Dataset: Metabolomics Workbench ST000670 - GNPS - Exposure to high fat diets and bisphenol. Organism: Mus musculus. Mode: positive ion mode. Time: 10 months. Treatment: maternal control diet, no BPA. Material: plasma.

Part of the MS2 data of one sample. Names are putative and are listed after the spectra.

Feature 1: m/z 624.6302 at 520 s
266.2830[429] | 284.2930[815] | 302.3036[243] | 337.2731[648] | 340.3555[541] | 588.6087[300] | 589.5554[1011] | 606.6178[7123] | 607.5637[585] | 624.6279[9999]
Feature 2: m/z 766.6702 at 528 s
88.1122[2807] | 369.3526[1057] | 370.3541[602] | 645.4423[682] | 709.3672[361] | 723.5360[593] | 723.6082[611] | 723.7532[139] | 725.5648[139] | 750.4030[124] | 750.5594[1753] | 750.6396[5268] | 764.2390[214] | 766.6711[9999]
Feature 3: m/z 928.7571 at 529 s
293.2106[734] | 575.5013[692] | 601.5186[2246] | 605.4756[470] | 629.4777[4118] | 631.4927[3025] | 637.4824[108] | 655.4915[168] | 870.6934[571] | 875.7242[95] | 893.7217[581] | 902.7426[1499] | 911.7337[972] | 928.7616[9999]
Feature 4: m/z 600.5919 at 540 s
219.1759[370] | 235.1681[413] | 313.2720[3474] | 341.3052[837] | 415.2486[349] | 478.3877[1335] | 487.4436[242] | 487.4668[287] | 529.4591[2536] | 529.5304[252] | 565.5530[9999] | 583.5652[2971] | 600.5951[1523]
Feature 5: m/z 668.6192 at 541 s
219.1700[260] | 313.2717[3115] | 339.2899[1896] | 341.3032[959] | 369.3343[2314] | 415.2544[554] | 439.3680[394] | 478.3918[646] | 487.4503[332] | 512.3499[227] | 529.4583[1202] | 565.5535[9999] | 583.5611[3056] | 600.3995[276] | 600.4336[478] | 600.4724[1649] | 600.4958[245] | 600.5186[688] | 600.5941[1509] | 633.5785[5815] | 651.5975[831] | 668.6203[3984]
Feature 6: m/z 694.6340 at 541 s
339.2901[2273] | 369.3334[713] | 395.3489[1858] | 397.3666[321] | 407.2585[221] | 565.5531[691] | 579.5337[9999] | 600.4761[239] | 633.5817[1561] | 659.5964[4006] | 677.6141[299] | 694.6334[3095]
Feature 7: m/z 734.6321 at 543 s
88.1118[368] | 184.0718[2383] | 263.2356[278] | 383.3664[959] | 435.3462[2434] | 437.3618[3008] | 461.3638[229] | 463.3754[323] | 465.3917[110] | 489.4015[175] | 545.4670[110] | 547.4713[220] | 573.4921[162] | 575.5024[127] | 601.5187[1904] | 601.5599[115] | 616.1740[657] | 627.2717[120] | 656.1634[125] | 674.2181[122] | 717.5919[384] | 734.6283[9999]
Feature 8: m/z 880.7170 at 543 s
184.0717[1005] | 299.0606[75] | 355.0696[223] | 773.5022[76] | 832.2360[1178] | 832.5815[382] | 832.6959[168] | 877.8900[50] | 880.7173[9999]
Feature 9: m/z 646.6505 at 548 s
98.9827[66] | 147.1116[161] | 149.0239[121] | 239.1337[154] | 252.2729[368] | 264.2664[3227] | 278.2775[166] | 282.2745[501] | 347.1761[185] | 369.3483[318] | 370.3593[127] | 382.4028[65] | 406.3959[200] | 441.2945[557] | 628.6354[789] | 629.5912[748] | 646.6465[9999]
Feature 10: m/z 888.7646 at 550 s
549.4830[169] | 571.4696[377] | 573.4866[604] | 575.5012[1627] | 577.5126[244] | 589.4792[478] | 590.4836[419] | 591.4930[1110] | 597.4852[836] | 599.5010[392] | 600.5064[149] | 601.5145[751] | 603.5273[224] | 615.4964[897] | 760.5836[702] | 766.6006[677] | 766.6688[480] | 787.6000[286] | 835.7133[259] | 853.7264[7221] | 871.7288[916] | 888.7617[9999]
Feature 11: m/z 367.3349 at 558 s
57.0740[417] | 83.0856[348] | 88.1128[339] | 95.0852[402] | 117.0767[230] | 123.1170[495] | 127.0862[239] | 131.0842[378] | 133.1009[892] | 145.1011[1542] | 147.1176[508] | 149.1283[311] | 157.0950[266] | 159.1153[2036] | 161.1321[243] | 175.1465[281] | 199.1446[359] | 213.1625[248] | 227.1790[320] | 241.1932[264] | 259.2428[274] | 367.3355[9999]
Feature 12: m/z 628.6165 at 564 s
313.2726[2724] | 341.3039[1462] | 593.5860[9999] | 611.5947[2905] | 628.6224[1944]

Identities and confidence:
1 (624.6302): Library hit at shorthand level: Cer 40:0;O2 | C40H81NO3 | [M+H]+. Only the total of carbons and double bonds is known. (ceramide).
Assigned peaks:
- 624.6279: C40H82NO3+ precursor
- 606.6178: C40H80NO2+ (H2O lost)
- 588.6087: C40H78NO+ (2 H2O lost)
- 340.3555: C22H46NO+
- 302.3036: C18H40NO2+
- 284.2930: C18H38NO+
- 266.2830: C18H36N+
2 (766.6702): No annotation.
3 (928.7571): Ion formula C57H102NO8+; adduct and structure open. Class: Glycerolipids.
Assigned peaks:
- 928.7616: C57H102NO8+ precursor
- 911.7337: C57H99O8+ (NH3 lost)
- 902.7426: C55H100NO8+ (C2H2 lost)
- 893.7217: C57H97O7+ (H2O + NH3 lost)
- 870.6934: C54H94O8+•
- 655.4915: C41H67O6+
- 631.4927: C39H67O6+
- 629.4777: C39H65O6+
- 605.4756: C37H65O6+
- 601.5186: C39H69O4+
- 575.5013: C37H67O4+
- 293.2106: C18H29O3+
4 (600.5919): C37H78NO4+; most likely C37H74O4 as [M+NH4]+. No structure assigned. Class: Glycerolipids.
Assigned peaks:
- 600.5951: C37H78NO4+ precursor
- 583.5652: C37H75O4+ (NH3 lost)
- 565.5530: C37H73O3+ (H2O + NH3 lost)
- 313.2720: C19H37O3+
5 (668.6192): Level 3: DG 38:1 | C41H78O5 | [M+NH4]+.
Assigned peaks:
- 668.6203: C41H82NO5+ precursor
- 633.5785: C41H77O4+ (H2O + NH3 lost)
- 600.5941: C37H78NO4+ (C4H4O lost)
- 583.5611: C37H75O4+ (C4H7NO lost)
- 565.5535: C37H73O3+
- 369.3343: C23H45O3+
- 341.3032: C21H41O3+
- 339.2899: C21H39O3+
- 313.2717: C19H37O3+
6 (694.6340): [M+NH4]+ of DG 18:1_22:1, C43H80O5 (rule-based lipid annotation). Chain lengths come from the fragments; sn-positions and double-bond positions are open.
Assigned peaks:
- 694.6334: C43H84NO5+ precursor
- 659.5964: C43H79O4+ (H2O + NH3 lost)
- 633.5817: C41H77O4+ (C2H7NO lost)
- 579.5337: C37H71O4+
- 565.5531: C37H73O3+
- 395.3489: C25H47O3+
- 369.3334: C23H45O3+
- 339.2901: C21H39O3+
7 (734.6321): The ion is best explained as C45H84NO6+.
Assigned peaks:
- 734.6283: C45H84NO6+ precursor
- 601.5187: C39H69O4+
- 575.5024: C37H67O4+
- 547.4713: C35H63O4+
- 463.3754: C29H51O4+
- 461.3638: C29H49O4+
- 437.3618: C27H49O4+
- 435.3462: C27H47O4+
- 383.3664: C28H47+
- 263.2356: C18H31O+
- 184.0718: C9H12O4+•
- 88.1118: C5H14N+
8 (880.7170): [M+H]+ of PC O-44:4, C52H98NO7P (rule-based lipid annotation). Sum composition; the individual chains are not resolved.
Assigned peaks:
- 880.7173: C52H99NO7P+ precursor
- 184.0717: C5H15NO4P+
9 (646.6505): Best ion formula, uncertain: C43H84NO2+. This ion alone may not settle the call.
Assigned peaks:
- 646.6465: C43H84NO2+ precursor
- 628.6354: C43H82NO+ (H2O lost)
- 264.2664: C18H34N+
10 (888.7646): C55H102NO7+; most likely C55H98O7 as [M+NH4]+. No structure assigned. Class: Glycerolipids.
Assigned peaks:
- 888.7617: C55H102NO7+ precursor
- 853.7264: C55H97O6+ (H2O + NH3 lost)
- 615.4964: C39H67O5+
- 601.5145: C39H69O4+
- 599.5010: C39H67O4+
- 591.4930: C37H67O5+
- 589.4792: C37H65O5+
- 575.5012: C37H67O4+
- 573.4866: C37H65O4+
- 571.4696: C37H63O4+
11 (367.3349): Ion formula C27H43+; adduct and structure open. Class: Steroids and steroid derivatives. Possibly formed in the source.
Assigned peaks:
- 367.3355: C27H43+ precursor
- 259.2428: C19H31+
- 241.1932: C18H25+
- 227.1790: C17H23+
- 213.1625: C16H21+
- 175.1465: C13H19+
- 161.1321: C12H17+
- 159.1153: C12H15+
- 147.1176: C11H15+
- 145.1011: C11H13+
- 133.1009: C10H13+
- 131.0842: C10H11+
- 123.1170: C9H15+
- 95.0852: C7H11+
- 83.0856: C6H11+
12 (628.6165): Unassigned.
